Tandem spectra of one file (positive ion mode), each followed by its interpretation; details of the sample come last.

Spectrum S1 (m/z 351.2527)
{"mz_values": [67.0547, 71.0859, 79.0545, 81.0701, 93.0700, 95.0856, 99.0805, 107.0856, 121.1013, 135.1169, 151.1119, 179.1431, 277.2164, 351.2531], "intensity_values": [0.28, 0.58, 0.29, 0.41, 0.49, 0.36, 0.39, 0.32, 0.30, 0.43, 0.21, 1.00, 0.28, 0.29], "label": ["C5H7+", "C5H11+", "C6H7+", "C6H9+", "C7H9+", "C7H11+", "C6H11O+", "C8H11+", "", "C10H15+", "C10H15O+", "C12H19O+", "C18H29O2+ (C3H6O2 lost)", "C21H35O4+ precursor"]}
Assignment: The ion is C21H35O4+. RT = 359 s

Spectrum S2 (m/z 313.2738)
{"mz_values": [57.0341, 57.0704, 67.0547, 69.0703, 71.0859, 81.0701, 83.0857, 85.1014, 95.0856, 97.1013, 109.1013, 123.1170, 257.2476, 313.2742], "intensity_values": [0.24, 0.71, 0.12, 0.15, 0.62, 0.23, 0.22, 0.39, 0.36, 0.14, 0.21, 0.09, 0.10, 1.00], "label": ["C3H5O+", "C4H9+", "C5H7+", "C5H9+", "C5H11+", "C6H9+", "C6H11+", "C6H13+", "C7H11+", "C7H13+", "C8H13+", "C9H15+", "C16H33O2+ (C3H4O lost)", "C19H37O3+ precursor"]}
Assignment: Lipid MG 16:0 (C19H38O4, [M+H-H2O]+); chains and positions are not fixed. RT = 346 s

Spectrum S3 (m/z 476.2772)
{"mz_values": [55.0548, 57.0341, 67.0547, 69.0703, 79.0545, 81.0701, 91.0543, 93.0700, 95.0856, 107.0856, 109.1013, 121.1013, 135.1169, 335.2583], "intensity_values": [0.04, 0.05, 0.17, 0.05, 0.08, 0.21, 0.04, 0.13, 0.22, 0.08, 0.09, 0.08, 0.05, 1.00], "label": ["C4H7+", "C3H5O+", "C5H7+", "C5H9+", "C6H7+", "C6H9+", "", "C7H9+", "C7H11+", "C8H11+", "C8H13+", "", "C10H15+", "C21H35O3+"]}
Assignment: [M+H]+ of LPE 18:3, C23H42NO7P (rule-based lipid annotation). RT = 336 s

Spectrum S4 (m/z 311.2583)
{"mz_values": [55.0548, 57.0340, 57.0704, 67.0546, 69.0702, 71.0858, 81.0701, 83.0857, 85.1013, 95.0855, 97.1012, 111.1168, 121.1012, 311.2581], "intensity_values": [0.43, 0.25, 0.37, 0.09, 0.74, 0.23, 0.16, 0.78, 0.13, 0.11, 0.60, 0.17, 0.12, 1.00], "label": ["C4H7+", "C3H5O+", "C4H9+", "C5H7+", "C5H9+", "C5H11+", "C6H9+", "C6H11+", "C6H13+", "C7H11+", "C7H13+", "C8H15+", "", "C19H35O3+ precursor"]}
Assignment: The ion is C19H35O3+. Likely class: Glycerolipids. RT = 349 s

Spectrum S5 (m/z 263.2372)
{"mz_values": [67.0546, 81.0701, 83.0857, 93.0700, 95.0856, 109.1012, 121.1012, 123.1168, 133.1012, 147.1169, 161.1325, 165.1638, 245.2265, 263.2370], "intensity_values": [0.49, 0.81, 0.19, 0.20, 0.86, 0.57, 0.25, 0.28, 0.21, 0.18, 0.18, 0.18, 0.49, 1.00], "label": ["C5H7+", "C6H9+", "C6H11+", "C7H9+", "C7H11+", "C8H13+", "", "C9H15+", "", "C11H15+", "C12H17+", "C12H21+ (C6H10O lost)", "C18H29+ (H2O lost)", "C18H31O+ precursor"]}
Assignment: The ion is C18H31O+. RT = 346 s

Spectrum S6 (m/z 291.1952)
{"mz_values": [67.0546, 79.0545, 81.0701, 93.0700, 95.0856, 107.0492, 107.0856, 109.0649, 119.0857, 131.0856, 135.0805, 177.1274, 273.1852, 291.1961], "intensity_values": [0.24, 0.28, 0.50, 0.34, 0.22, 0.49, 0.32, 0.40, 0.28, 0.22, 0.63, 0.28, 0.32, 1.00], "label": ["C5H7+", "C6H7+", "C6H9+", "C7H9+", "C7H11+", "C7H7O+", "C8H11+", "C7H9O+", "C9H11+", "C10H11+", "C9H11O+", "C12H17O+", "C18H25O2+ (H2O lost)", "C18H27O3+ precursor"]}
Assignment: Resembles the [M+H-H2O]+ spectrum of FA 18:3;O2 (m/z 293.2111); the precursor differs by -H2. Ion formula C18H27O3+. The link is tentative. RT = 359 s

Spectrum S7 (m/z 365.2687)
{"mz_values": [57.0704, 69.0703, 85.0650, 95.0856, 97.0648, 107.0856, 109.0649, 135.1169, 153.1275, 165.1277, 177.1277, 263.2008, 347.2583, 365.2702], "intensity_values": [0.85, 0.29, 0.69, 0.20, 0.17, 0.23, 0.24, 0.44, 0.22, 0.17, 0.18, 0.65, 1.00, 0.17], "label": ["C4H9+", "C5H9+", "C5H9O+", "C7H11+", "C6H9O+", "C8H11+", "C7H9O+", "C10H15+", "C10H17O+", "C11H17O+", "C12H17O+", "C17H27O2+", "C22H35O3+ (H2O lost)", "C22H37O4+ precursor"]}
Assignment: The ion is C22H37O4+. RT = 347 s

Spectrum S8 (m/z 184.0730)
{"mz_values": [60.0813, 71.0733, 86.0966, 98.9842, 124.9999, 184.0735], "intensity_values": [0.13, 0.02, 0.64, 0.03, 0.42, 1.00], "label": ["C3H10N+", "", "C5H12N+ (H3PO4 lost)", "H4O4P+ (C5H11N lost)", "C2H6O4P+ (C3H9N lost)", "C5H15NO4P+ precursor"]}
Assignment: The ion is C5H15NO4P+. RT = 340 s

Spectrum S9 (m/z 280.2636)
{"mz_values": [55.0548, 56.0500, 67.0546, 69.0702, 79.0544, 81.0701, 82.0653, 83.0857, 93.0699, 95.0856, 109.1012, 250.2530, 262.2530, 280.2636], "intensity_values": [0.06, 0.06, 0.14, 0.10, 0.08, 0.16, 0.06, 0.07, 0.07, 0.16, 0.06, 0.11, 0.06, 1.00], "label": ["C4H7+", "C3H6N+", "C5H7+", "C5H9+", "C6H7+", "C6H9+", "C5H8N+", "C6H11+", "C7H9+", "C7H11+", "C8H13+", "C17H32N+ (CH2O lost)", "C18H32N+ (H2O lost)", "C18H34NO+ precursor"]}
Assignment: The ion is C18H34NO+. RT = 349 s

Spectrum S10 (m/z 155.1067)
{"mz_values": [55.0548, 59.0497, 67.0546, 72.9375, 81.0701, 83.0858, 90.9478, 91.0544, 95.0857, 109.1013, 111.0806, 113.9638, 131.9743, 155.1063], "intensity_values": [0.14, 0.05, 1.00, 0.09, 0.15, 0.07, 0.06, 0.07, 0.10, 0.33, 0.06, 0.15, 0.07, 0.05], "label": ["C4H7+", "C3H7O+ (C6H8O lost)", "C5H7+ (C4H8O2 lost)", "", "C6H9+ (C3H6O2 lost)", "C6H11+ (C3H4O2 lost)", "", "C7H7+ (C2H8O2 lost)", "C7H11+ (C2H4O2 lost)", "C8H13+ (CH2O2 lost)", "C7H11O+ (C2H4O lost)", "", "", "C9H15O2+ precursor"]}
Assignment: Likely formula C9H14O2 ([M+H]+, ion C9H15O2+). RT = 338 s

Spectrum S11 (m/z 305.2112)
{"mz_values": [79.0545, 81.0701, 93.0700, 95.0856, 97.1012, 107.0856, 119.0856, 125.0961, 131.0856, 135.0805, 145.1012, 147.0805, 273.1850, 305.2113], "intensity_values": [0.42, 0.99, 0.42, 0.36, 0.40, 0.46, 0.82, 0.46, 0.40, 0.62, 0.55, 0.64, 1.00, 0.86], "label": ["C6H7+", "C6H9+", "C7H9+", "C7H11+", "C7H13+", "C8H11+", "C9H11+", "C8H13O+", "C10H11+", "C9H11O+", "C11H13+", "C10H11O+", "", "C19H29O3+ precursor"]}
Assignment: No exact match. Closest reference: FA 18:3;O2 ([M+H-H2O]+ 293.2111), shifted by +12.0000 (+C). That gives C19H29O3+. Treat the relationship as a lead only. RT = 343 s

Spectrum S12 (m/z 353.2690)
{"mz_values": [67.0546, 81.0701, 93.0700, 95.0856, 107.0856, 109.1013, 121.1013, 123.1168, 135.1169, 149.1327, 159.1169, 243.2111, 261.2216, 353.2694], "intensity_values": [0.57, 0.80, 0.38, 0.83, 0.38, 0.50, 0.45, 0.30, 0.38, 0.32, 0.23, 0.28, 1.00, 0.29], "label": ["C5H7+", "C6H9+", "C7H9+", "C7H11+", "C8H11+", "C8H13+", "", "C9H15+", "C10H15+", "C11H17+", "C12H15+", "C18H27+", "C18H29O+ (C3H8O3 lost)", "C21H37O4+ precursor"]}
Assignment: The ion is C21H37O4+. RT = 336 s

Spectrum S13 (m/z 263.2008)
{"mz_values": [67.0546, 71.0859, 79.0545, 81.0701, 93.0700, 95.0856, 99.0805, 107.0856, 109.1013, 121.1012, 133.1012, 135.1168, 245.2266, 263.2014], "intensity_values": [0.56, 0.33, 0.29, 0.92, 0.50, 1.00, 0.26, 0.34, 0.55, 0.42, 0.30, 0.29, 0.39, 0.50], "label": ["C5H7+", "C5H11+", "C6H7+", "C6H9+", "C7H9+", "C7H11+", "C6H11O+", "C8H11+", "C8H13+", "", "", "C10H15+", "", "C17H27O2+ precursor"]}
Assignment: The ion is C17H27O2+. RT = 372 s

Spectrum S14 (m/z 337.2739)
{"mz_values": [55.0548, 57.0340, 67.0546, 69.0703, 81.0701, 83.0857, 93.0700, 95.0856, 97.1012, 107.0856, 109.1013, 121.1012, 319.2268, 337.2726], "intensity_values": [0.28, 0.30, 0.72, 0.54, 0.89, 0.29, 0.31, 0.76, 0.20, 0.23, 0.37, 0.20, 0.38, 1.00], "label": ["C4H7+", "C3H5O+", "C5H7+", "C5H9+", "C6H9+", "C6H11+", "C7H9+", "C7H11+", "C7H13+", "C8H11+", "C8H13+", "", "", "C21H37O3+ precursor"]}
Assignment: The ion is C21H37O3+. May be an in-source fragment. RT = 359 s

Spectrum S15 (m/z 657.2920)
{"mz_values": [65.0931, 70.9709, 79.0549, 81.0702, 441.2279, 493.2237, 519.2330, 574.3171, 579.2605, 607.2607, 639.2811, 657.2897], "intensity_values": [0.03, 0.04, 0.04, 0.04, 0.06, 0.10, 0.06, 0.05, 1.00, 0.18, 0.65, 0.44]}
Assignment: No annotation. RT = 367 s

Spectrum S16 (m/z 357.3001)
{"mz_values": [67.0546, 69.0703, 81.0701, 83.0857, 95.0856, 97.1012, 107.0856, 109.1013, 121.1012, 135.1168, 149.1326, 247.2422, 265.2527, 339.2899], "intensity_values": [0.39, 0.66, 0.68, 0.65, 0.83, 0.55, 0.40, 0.56, 1.00, 0.83, 0.40, 0.68, 0.59, 0.45], "label": ["C5H7+", "C5H9+", "C6H9+", "C6H11+", "C7H11+", "C7H13+", "C8H11+", "C8H13+", "", "C10H15+", "C11H17+", "C18H31+", "C18H33O+ (C3H8O3 lost)", "C21H39O3+ (H2O lost)"]}
Assignment: Lipid MG 18:1 (C21H40O4, [M+H]+); chains and positions are not fixed. RT = 369 s

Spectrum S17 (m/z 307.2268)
{"mz_values": [67.0546, 69.0703, 81.0701, 93.0700, 95.0856, 105.0700, 107.0856, 119.0856, 133.1012, 149.0962, 159.1170, 179.1431, 275.2008, 307.2266], "intensity_values": [0.24, 0.57, 0.47, 0.34, 0.33, 0.25, 0.28, 0.23, 0.28, 0.23, 0.22, 0.21, 0.64, 1.00], "label": ["C5H7+", "C5H9+", "C6H9+", "C7H9+", "C7H11+", "C8H9+", "C8H11+", "C9H11+", "", "C10H13O+", "C12H15+", "C12H19O+", "C18H27O2+ (CH4O lost)", "C19H31O3+ precursor"]}
Assignment: The ion is C19H31O3+. RT = 351 s.
Structure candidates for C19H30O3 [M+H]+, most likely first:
  CCC=CCC1C(=O)C=CC1CCCCCCCC(=O)OC, p=10%
  none of these, p=90%

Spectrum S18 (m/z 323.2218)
{"mz_values": [55.0548, 67.0547, 81.0702, 83.0857, 93.0700, 95.0856, 97.1013, 107.0857, 111.0806, 125.0962, 273.1850, 291.1957, 305.2115, 323.2219], "intensity_values": [0.51, 0.48, 0.79, 1.00, 0.69, 0.57, 0.66, 0.51, 0.49, 0.79, 0.64, 0.96, 0.57, 0.86], "label": ["C4H7+", "C5H7+", "C6H9+", "C6H11+", "C7H9+", "C7H11+", "C7H13+", "C8H11+", "C7H11O+", "C8H13O+", "", "", "C19H29O3+ (H2O lost)", "C19H31O4+ precursor"]}
Assignment: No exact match. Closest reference: FA 18:3;O2 ([M+H-H2O]+ 293.2111), shifted by +30.0106 (+CH2O). That gives C19H31O4+. The formula is firmer than the structure. RT = 344 s

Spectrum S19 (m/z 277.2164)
{"mz_values": [67.0546, 79.0545, 81.0701, 93.0700, 95.0856, 105.0700, 107.0856, 119.0856, 121.1012, 133.1012, 135.1168, 147.1169, 149.1326, 277.2164], "intensity_values": [0.23, 0.26, 0.31, 0.55, 0.24, 0.15, 0.37, 0.16, 0.24, 0.15, 0.29, 0.15, 0.21, 1.00], "label": ["C5H7+", "C6H7+", "C6H9+", "C7H9+", "C7H11+", "C8H9+", "C8H11+", "C9H11+", "", "", "C10H15+", "C11H15+", "C11H17+", "C18H29O2+ precursor"]}
Assignment: The ion is C18H29O2+. RT = 342 s

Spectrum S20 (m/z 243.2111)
{"mz_values": [59.0497, 81.0700, 95.0856, 119.0858, 131.0854, 133.1013, 145.1012, 147.1169, 159.1169, 161.1326, 173.1326, 187.1481, 201.1639, 243.2109], "intensity_values": [0.07, 0.09, 0.09, 0.07, 0.09, 0.07, 0.13, 0.09, 0.18, 0.09, 0.24, 0.24, 0.15, 1.00], "label": ["", "C6H9+", "C7H11+", "C9H11+", "C10H11+", "", "C11H13+ (C7H14 lost)", "C11H15+ (C7H12 lost)", "C12H15+ (C6H12 lost)", "C12H17+ (C6H10 lost)", "C13H17+ (C5H10 lost)", "C14H19+ (C4H8 lost)", "C15H21+ (C3H6 lost)", "C18H27+ precursor"]}
Assignment: The ion is C18H27+. RT = 356 s.
Structure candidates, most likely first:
  CC(=CCO)C1=CC2=C(CCCC1)CCCC2(C)C as [M+H-H2O]+, p=6%
  CC1=CCC2(O)C(C)(C)C3CC1C2(C)CC3=C(C)C as [M+H-H2O]+, p=4%
  C=C1C=C2CCC3CCCC2(C3C)C2C1C2(C)C as [M+H]+, p=3%
  none of these, p=87%

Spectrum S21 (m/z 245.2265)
{"mz_values": [67.0546, 81.0701, 91.0543, 93.0699, 95.0856, 107.0855, 119.0856, 121.1012, 133.1012, 147.1169, 161.1325, 163.1481, 175.1481, 245.2265], "intensity_values": [0.13, 0.20, 0.13, 0.17, 0.23, 0.17, 0.17, 0.28, 0.30, 0.22, 0.36, 0.18, 0.23, 1.00], "label": ["C5H7+", "C6H9+", "C7H7+", "C7H9+", "C7H11+", "C8H11+", "C9H11+", "", "", "C11H15+ (C7H14 lost)", "C12H17+ (C6H12 lost)", "C12H19+ (C6H10 lost)", "C13H19+ (C5H10 lost)", "C18H29+ precursor"]}
Assignment: The ion is C18H29+. RT = 349 s

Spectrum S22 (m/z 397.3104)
{"mz_values": [67.0546, 81.0701, 95.0856, 107.0855, 109.1013, 119.0857, 133.1012, 147.1166, 191.1064, 203.1795, 245.2258, 285.1844, 379.2994, 397.3106], "intensity_values": [0.14, 0.11, 0.10, 0.05, 1.00, 0.06, 0.08, 0.05, 0.05, 0.06, 0.04, 0.05, 0.10, 0.64], "label": ["C5H7+", "C6H9+", "C7H11+", "C8H11+", "C8H13+", "C9H11+", "", "C11H15+", "C12H15O2+", "C15H23+", "C18H29+", "C19H25O2+", "C27H39O+ (H2O lost)", "C27H41O2+ precursor"]}
Assignment: The ion is C27H41O2+. RT = 355 s

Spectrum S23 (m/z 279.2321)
{"mz_values": [67.0547, 69.0339, 69.0703, 81.0701, 93.0700, 95.0856, 107.0856, 109.1013, 121.1012, 123.1170, 133.1012, 135.0805, 137.1326, 279.2320], "intensity_values": [0.67, 0.14, 0.12, 1.00, 0.15, 0.96, 0.32, 0.58, 0.14, 0.34, 0.12, 0.30, 0.16, 0.57], "label": ["C5H7+", "C4H5O+", "C5H9+", "C6H9+", "C7H9+", "C7H11+", "C8H11+", "C8H13+", "", "C9H15+", "", "C9H11O+", "C10H17+", "C18H31O2+ precursor"]}
Assignment: The ion is C18H31O2+. RT = 333 s

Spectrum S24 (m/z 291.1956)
{"mz_values": [67.0547, 79.0545, 81.0701, 93.0700, 95.0856, 107.0492, 107.0856, 109.1013, 119.0856, 121.1013, 135.1169, 245.1903, 273.1852, 291.1956], "intensity_values": [0.25, 0.24, 0.40, 0.40, 0.37, 0.28, 0.32, 0.24, 0.22, 0.29, 0.31, 0.23, 0.32, 1.00], "label": ["C5H7+", "C6H7+", "C6H9+", "C7H9+", "C7H11+", "C7H7O+", "C8H11+", "C8H13+", "C9H11+", "", "C10H15+", "", "C18H25O2+ (H2O lost)", "C18H27O3+ precursor"]}
Assignment: Level 3: related to FA 18:4, with +O -H2 (+13.9793 Da). Formula C18H26O3, [M+H]+. Likely change: CH2 oxidized to a carbonyl. Treat the relationship as a lead only. RT = 336 s

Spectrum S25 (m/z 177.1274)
{"mz_values": [67.0546, 79.0545, 81.0701, 91.0543, 93.0700, 107.0856, 117.0699, 121.1013, 131.0855, 133.1012, 135.1169, 149.1326, 159.1170, 177.1275], "intensity_values": [0.09, 0.12, 0.18, 0.09, 0.27, 0.12, 0.10, 0.12, 0.12, 0.19, 0.07, 0.13, 0.32, 1.00], "label": ["C5H7+", "C6H7+ (C6H10O lost)", "C6H9+ (C6H8O lost)", "C7H7+ (C5H10O lost)", "C7H9+ (C5H8O lost)", "C8H11+ (C4H6O lost)", "C9H9+ (C3H8O lost)", "", "C10H11+ (C2H6O lost)", "", "C10H15+ (C2H2O lost)", "C11H17+ (CO lost)", "C12H15+ (H2O lost)", "C12H17O+ precursor"]}
Assignment: The ion is C12H17O+. RT = 345 s

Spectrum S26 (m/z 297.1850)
{"mz_values": [81.0701, 95.0855, 143.0856, 155.0856, 167.0855, 169.1012, 171.0804, 181.1012, 183.0806, 185.0961, 195.1168, 209.1324, 279.1743, 297.1850], "intensity_values": [0.19, 0.21, 0.36, 0.28, 0.24, 0.23, 0.41, 0.33, 0.17, 0.19, 0.30, 0.19, 0.24, 1.00], "label": ["C6H9+", "C7H11+", "C11H11+", "C12H11+", "C13H11+", "C13H13+", "C12H11O+", "C14H13+", "C13H11O+", "C13H13O+", "C15H15+", "C16H17+ (C4H8O2 lost)", "C20H23O+ (H2O lost)", "C20H25O2+ precursor"]}
Assignment: The ion is C20H25O2+. RT = 362 s

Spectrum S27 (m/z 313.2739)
{"mz_values": [57.0340, 57.0704, 67.0547, 69.0703, 71.0859, 81.0701, 83.0857, 85.1013, 95.0856, 97.1013, 109.1013, 123.1169, 257.2477, 313.2739], "intensity_values": [0.20, 0.65, 0.09, 0.13, 0.53, 0.19, 0.19, 0.34, 0.35, 0.10, 0.17, 0.07, 0.09, 1.00], "label": ["C3H5O+", "C4H9+", "C5H7+", "C5H9+", "C5H11+", "C6H9+", "C6H11+", "C6H13+", "C7H11+", "C7H13+", "C8H13+", "C9H15+", "C16H33O2+ (C3H4O lost)", "C19H37O3+ precursor"]}
Assignment: Lipid MG 16:0 (C19H38O4, [M+H-H2O]+); chains and positions are not fixed. RT = 368 s

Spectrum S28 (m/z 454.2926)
{"mz_values": [57.0704, 58.0656, 62.0605, 71.0860, 81.0702, 83.0856, 95.0857, 121.0285, 122.0318, 123.0335, 136.0624, 155.0105, 282.2790, 313.2739], "intensity_values": [0.08, 0.08, 0.22, 0.07, 0.08, 0.06, 0.08, 0.83, 0.47, 0.15, 0.09, 0.07, 0.11, 1.00], "label": ["C4H9+", "C3H8N+", "C2H8NO+", "C5H11+", "C6H9+", "C6H11+", "C7H11+", "C7H5O2+", "", "", "", "C3H8O5P+", "C18H36NO+", "C19H37O3+"]}
Assignment: Level 3: LPE 16:0 | C21H44NO7P | [M+H]+. RT = 373 s

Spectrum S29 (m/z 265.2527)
{"mz_values": [67.0546, 69.0702, 81.0701, 83.0857, 93.0700, 95.0856, 97.1013, 107.0855, 109.1013, 121.1011, 135.1168, 149.1325, 247.2421, 265.2525], "intensity_values": [0.48, 0.69, 0.71, 0.58, 0.36, 0.79, 0.48, 0.26, 0.49, 0.80, 0.66, 0.30, 0.57, 1.00], "label": ["C5H7+", "C5H9+", "C6H9+", "C6H11+", "C7H9+", "C7H11+", "C7H13+", "C8H11+", "C8H13+", "", "C10H15+", "C11H17+", "C18H31+ (H2O lost)", "C18H33O+ precursor"]}
Assignment: The ion is C18H33O+. RT = 372 s

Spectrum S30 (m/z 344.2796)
{"mz_values": [55.0548, 67.0546, 71.0859, 83.0857, 93.0700, 97.1013, 99.0805, 107.0856, 125.0962, 135.0805, 153.0911, 203.1278, 277.2164, 309.2430], "intensity_values": [0.15, 0.14, 0.26, 0.19, 0.13, 0.65, 0.29, 0.31, 0.92, 0.21, 0.23, 1.00, 0.50, 0.15], "label": ["C4H7+", "C5H7+", "C5H11+", "C6H11+", "C7H9+", "C7H13+", "C6H11O+", "C8H11+", "C8H13O+", "C9H11O+", "C9H13O2+", "C10H19O4+", "C18H29O2+ (CH9NO2 lost)", "C19H33O3+ (H2O + NH3 lost)"]}
Assignment: The ion is C19H38NO4+. RT = 375 s

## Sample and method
Source given for the study: environmental samples
Instrument: Q Exactive
Method: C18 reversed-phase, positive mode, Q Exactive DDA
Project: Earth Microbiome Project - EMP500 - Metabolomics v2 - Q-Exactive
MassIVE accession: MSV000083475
